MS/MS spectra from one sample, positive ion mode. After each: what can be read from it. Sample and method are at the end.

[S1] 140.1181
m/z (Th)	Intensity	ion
56.0502	2
57.0454	5	C2H5N2+ loss of C5H9N
58.0295	4
68.0502	2
71.0610	2
95.0609	3
98.0718	100	C4H8N3+ loss of C3H6
99.0557	9
108.0687	2
116.9722	5
122.0716	78
140.1182	16	precursor
ID: Ion formula C7H14N3+; adduct and structure open. Confidence 1.00. tR 17.3 min.

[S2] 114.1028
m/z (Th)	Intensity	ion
55.0378	3
55.0549	4	C4H7+ loss of CH5N3
56.0502	3	C3H6N+ loss of C2H6N2
70.0658	14	C4H8N+ loss of CH4N2
71.0611	6	C3H7N2+ loss of C2H5N
72.0814	19	C4H10N+ loss of CH2N2
73.0475	11
83.0611	6	C4H7N2+ loss of CH5N
84.0581	4
84.0643	19
91.0579	13
96.0813	2
97.0766	13	C5H9N2+ loss of NH3
114.1029	100	precursor
ID: Ion formula C5H12N3+; adduct and structure open. Confidence 0.93. tR 17.3 min.

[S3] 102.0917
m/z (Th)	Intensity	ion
56.0502	45	C3H6N+ loss of C2H6O
59.0611	13
60.0451	100	C2H6NO+ loss of C3H6
84.0814	3
102.0917	5	precursor
ID: Ion formula C5H12NO+; adduct and structure open. Confidence 0.96. tR 17.3 min.

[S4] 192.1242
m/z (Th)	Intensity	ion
108.0561	7	C5H6N3+ loss of C4H8N2
109.0765	9	C6H9N2+ loss of C3H5N3
110.0717	20	C5H8N3+ loss of C4H6N2
111.0795	11
112.0873	8	C5H10N3+ loss of C4H4N2
124.0872	6	C6H10N3+ loss of C3H4N2
134.0714	7	C7H8N3+ loss of C2H6N2
149.0823	19	C7H9N4+ loss of C2H5N
150.0908	7	C7H10N4+•
150.1027	15	C8H12N3+ loss of CH2N2
151.0980	26	C7H11N4+ loss of C2H3N
165.1136	6	C8H13N4+ loss of HCN
175.0979	17	C9H11N4+ loss of NH3
192.1245	100	precursor
ID: Ion formula C9H14N5+; adduct and structure open. Confidence 0.98. tR 17.3 min.

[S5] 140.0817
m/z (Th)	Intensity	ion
56.0502	2
57.0455	4	C2H5N2+ loss of C4H5NO
58.0294	4
95.0611	2
97.0765	2
98.0718	100	C4H8N3+ loss of C2H2O
99.0558	8	C4H7N2O+ loss of C2H3N
99.0922	2
116.9722	6
122.0716	76	C6H8N3+ loss of H2O
123.0557	2
123.0919	2
140.0819	77	precursor
ID: Ion formula C6H10N3O+; adduct and structure open. Confidence 0.99. tR 17.3 min.

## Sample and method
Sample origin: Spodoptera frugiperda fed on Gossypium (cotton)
Instrument: Q Exactive
Preparation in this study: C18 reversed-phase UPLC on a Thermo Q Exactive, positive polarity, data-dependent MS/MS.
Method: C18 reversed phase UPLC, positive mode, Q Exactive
Material: larval midgut content
Dataset: Massive Cotton pos gutcontent faeces
Accession: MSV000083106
